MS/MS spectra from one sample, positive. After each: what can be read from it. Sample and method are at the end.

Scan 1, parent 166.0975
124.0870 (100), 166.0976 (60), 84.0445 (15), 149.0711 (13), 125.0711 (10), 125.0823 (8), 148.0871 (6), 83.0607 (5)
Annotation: Composition C8H12N3O+; not identified further. Confidence 1.00. RT 6.1 min.
Annotated peaks: 166.0976 precursor; 149.0711 C8H9N2O+ (NH3 lost); 148.0871 C8H10N3+ (H2O lost); 125.0711 C6H9N2O+ (C2H3N lost); 124.0870 C6H10N3+ (C2H2O lost); 84.0445 C4H6NO+ (C4H6N2 lost); 83.0607 C4H7N2+ (C4H5NO lost)

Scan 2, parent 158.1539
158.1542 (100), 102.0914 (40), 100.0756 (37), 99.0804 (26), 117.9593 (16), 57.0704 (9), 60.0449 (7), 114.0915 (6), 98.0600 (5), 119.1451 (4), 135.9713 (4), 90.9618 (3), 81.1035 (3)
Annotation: Ion C9H20NO+, likely [M+H]+ of C9H19NO; structure open. Confidence 0.93. RT 6.7 min.
Annotated peaks: 158.1542 precursor; 114.0915 C6H12NO+ (C3H8 lost); 102.0914 C5H12NO+ (C4H8 lost); 100.0756 C5H10NO+ (C4H10 lost); 99.0804 C6H11O+ (C3H9N lost); 60.0449 C2H6NO+ (C7H14 lost); 57.0704 C4H9+
Structure candidates for C9H19NO [M+H]+, most likely first: N,N-dibutylformamide, CCCCN(C=O)CCCC (0.08); N-heptylacetamide, CCCCCCCNC(C)=O (0.05); 3-methyl-N-propylpentanamide, CCCNC(=O)CC(C)CC (0.05); something else (0.82)

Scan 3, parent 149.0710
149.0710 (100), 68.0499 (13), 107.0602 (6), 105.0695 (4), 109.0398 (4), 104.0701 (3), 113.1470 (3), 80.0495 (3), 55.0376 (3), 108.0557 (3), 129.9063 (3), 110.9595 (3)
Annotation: Composition C8H9N2O+; not identified further. Confidence 0.94. RT 6.8 min.
Annotated peaks: 149.0710 precursor; 109.0398 C5H5N2O+ (C3H4 lost); 107.0602 C6H7N2+ (C2H2O lost); 80.0495 C5H6N+ (C3H3NO lost); 68.0499 C4H6N+ (C4H3NO lost)

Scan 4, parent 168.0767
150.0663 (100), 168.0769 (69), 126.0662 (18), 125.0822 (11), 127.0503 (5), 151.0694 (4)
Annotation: Ion C7H10N3O2+, likely [M+H]+ of C7H9N3O2; structure open. Confidence 0.97. RT 6.2 min.
Annotated peaks: 168.0769 precursor; 150.0663 C7H8N3O+ (H2O lost); 127.0503 C5H7N2O2+ (C2H3N lost); 126.0662 C5H8N3O+ (C2H2O lost)
Structure candidates for C7H9N3O2 [M+H]+, most likely first: N-(6-methoxypyrimidin-4-yl)acetamide, COc1cc(NC(C)=O)ncn1 (0.06); CC(=O)c1c(N)nc(C)[nH]c1=O (in silico) (0.04); N-(2-methyl-6-oxo-1H-pyrimidin-4-yl)acetamide, CC(=O)Nc1cc(=O)[nH]c(C)n1 (in silico) (0.03); something else (0.87)

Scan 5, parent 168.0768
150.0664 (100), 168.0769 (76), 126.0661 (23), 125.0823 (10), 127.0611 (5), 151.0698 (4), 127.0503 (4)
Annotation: Ion C7H10N3O2+, likely [M+H]+ of C7H9N3O2; structure open. Confidence 0.97. RT 6.8 min.
Annotated peaks: 168.0769 precursor; 150.0664 C7H8N3O+ (H2O lost); 127.0503 C5H7N2O2+ (C2H3N lost); 126.0661 C5H8N3O+ (C2H2O lost)
Structure candidates for C7H9N3O2 [M+H]+, most likely first: N-(6-methoxypyrimidin-4-yl)acetamide, COc1cc(NC(C)=O)ncn1 (0.06); CC(=O)c1c(N)nc(C)[nH]c1=O (in silico) (0.04); N-(2-methyl-6-oxo-1H-pyrimidin-4-yl)acetamide, CC(=O)Nc1cc(=O)[nH]c(C)n1 (in silico) (0.03); something else (0.87)

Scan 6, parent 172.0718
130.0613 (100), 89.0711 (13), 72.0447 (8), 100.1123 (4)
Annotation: Ion C6H10N3O3+, likely [M+H]+ of C6H9N3O3; structure open. Confidence 0.91. RT 6.8 min.
Annotated peaks: 130.0613 C4H8N3O2+ (C2H2O lost); 89.0711 C3H9N2O+ (C3HNO2 lost); 72.0447 C3H6NO+
Structure candidates for C6H9N3O3 [M+H]+, most likely first: 1-[2-(nitromethylidene)imidazolidin-1-yl]ethanone, CC(=O)N1CCNC1=C[N+](=O)[O-] (0.11); something else (0.89)

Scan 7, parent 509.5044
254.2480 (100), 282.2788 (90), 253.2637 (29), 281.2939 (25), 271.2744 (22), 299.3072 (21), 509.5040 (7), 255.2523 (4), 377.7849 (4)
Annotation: Ion C32H65N2O2+, likely [M+H]+ of C32H64N2O2; structure open. Confidence 0.92. RT 7.3 min.
Annotated peaks: 509.5040 precursor; 282.2788 C18H36NO+; 271.2744 C16H35N2O+; 254.2480 C16H32NO+; 253.2637 C16H33N2+
Structure candidates for C32H64N2O2 [M+H]+, most likely first: N-[2-(tetradecanoylamino)ethyl]hexadecanamide, CCCCCCCCCCCCCCCC(=O)NCCNC(=O)CCCCCCCCCCCCC (0.50); something else (0.50)

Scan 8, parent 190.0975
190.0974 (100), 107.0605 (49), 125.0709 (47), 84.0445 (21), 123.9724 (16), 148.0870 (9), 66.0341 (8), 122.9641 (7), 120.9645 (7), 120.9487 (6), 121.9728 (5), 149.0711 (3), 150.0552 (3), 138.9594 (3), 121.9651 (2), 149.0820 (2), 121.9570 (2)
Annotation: Ion C10H12N3O+, likely [M+H]+ of C10H11N3O; structure open. Confidence 0.92. RT 6.8 min.
Annotated peaks: 190.0974 precursor; 149.0711 C8H9N2O+ (C2H3N lost); 148.0870 C8H10N3+ (C2H2O lost); 125.0709 C6H9N2O+ (C4H3N lost); 107.0605 C6H7N2+ (C4H5NO lost); 84.0445 C4H6NO+; 66.0341 C4H4N+
Structure candidates for C10H11N3O [M+H]+, most likely first: Cc1cc(C)n2c(=O)cc(C)nc2n1 (in silico) (0.20); something else (0.80)

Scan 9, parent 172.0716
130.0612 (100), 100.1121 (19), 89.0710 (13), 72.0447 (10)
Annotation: Ion C6H10N3O3+, likely [M+H]+ of C6H9N3O3; structure open. Confidence 0.91. RT 6.1 min.
Annotated peaks: 130.0612 C4H8N3O2+ (C2H2O lost); 89.0710 C3H9N2O+ (C3HNO2 lost); 72.0447 C3H6NO+
Structure candidates for C6H9N3O3 [M+H]+, most likely first: 1-[2-(nitromethylidene)imidazolidin-1-yl]ethanone, CC(=O)N1CCNC1=C[N+](=O)[O-] (0.11); something else (0.89)

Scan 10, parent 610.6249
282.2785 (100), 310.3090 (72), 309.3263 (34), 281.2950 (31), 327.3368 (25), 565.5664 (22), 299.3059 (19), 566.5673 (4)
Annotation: Composition C38H80N3O2+; not identified further. This ion alone may not settle the call. Confidence 0.96. RT 6.9 min.
Annotated peaks: 565.5664 C36H73N2O2+ (C2H7N lost); 327.3368 C20H43N2O+; 309.3263 C20H41N2+; 299.3059 C18H39N2O+; 282.2785 C18H36NO+; 281.2950 C18H37N2+

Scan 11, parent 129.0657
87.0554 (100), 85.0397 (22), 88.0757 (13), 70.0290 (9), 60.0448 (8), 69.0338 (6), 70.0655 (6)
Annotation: Composition C5H9N2O2+; not identified further. Confidence 1.00. RT 6.3 min.
Annotated peaks: 87.0554 C3H7N2O+ (C2H2O lost); 85.0397 C3H5N2O+ (C2H4O lost); 70.0655 C4H8N+ (CHNO2 lost); 70.0290 C3H4NO+ (C2H5NO lost); 69.0338 C4H5O+ (CH4N2O lost); 60.0448 C2H6NO+ (C3H3NO lost)

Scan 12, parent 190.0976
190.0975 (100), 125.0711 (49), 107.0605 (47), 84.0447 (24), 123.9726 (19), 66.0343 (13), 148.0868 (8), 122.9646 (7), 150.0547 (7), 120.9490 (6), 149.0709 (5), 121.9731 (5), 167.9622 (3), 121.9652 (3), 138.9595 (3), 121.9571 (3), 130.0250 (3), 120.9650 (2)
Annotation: Ion C10H12N3O+, likely [M+H]+ of C10H11N3O; structure open. Confidence 0.92. RT 7.2 min.
Annotated peaks: 190.0975 precursor; 149.0709 C8H9N2O+ (C2H3N lost); 148.0868 C8H10N3+ (C2H2O lost); 125.0711 C6H9N2O+ (C4H3N lost); 107.0605 C6H7N2+ (C4H5NO lost); 84.0447 C4H6NO+; 66.0343 C4H4N+
Structure candidates for C10H11N3O [M+H]+, most likely first: Cc1cc(C)n2c(=O)cc(C)nc2n1 (in silico) (0.20); something else (0.80)

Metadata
MS platform: Q Exactive
Method: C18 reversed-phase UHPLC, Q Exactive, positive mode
Run type: blank
Title: EMP 500 Metabolomics
Keywords: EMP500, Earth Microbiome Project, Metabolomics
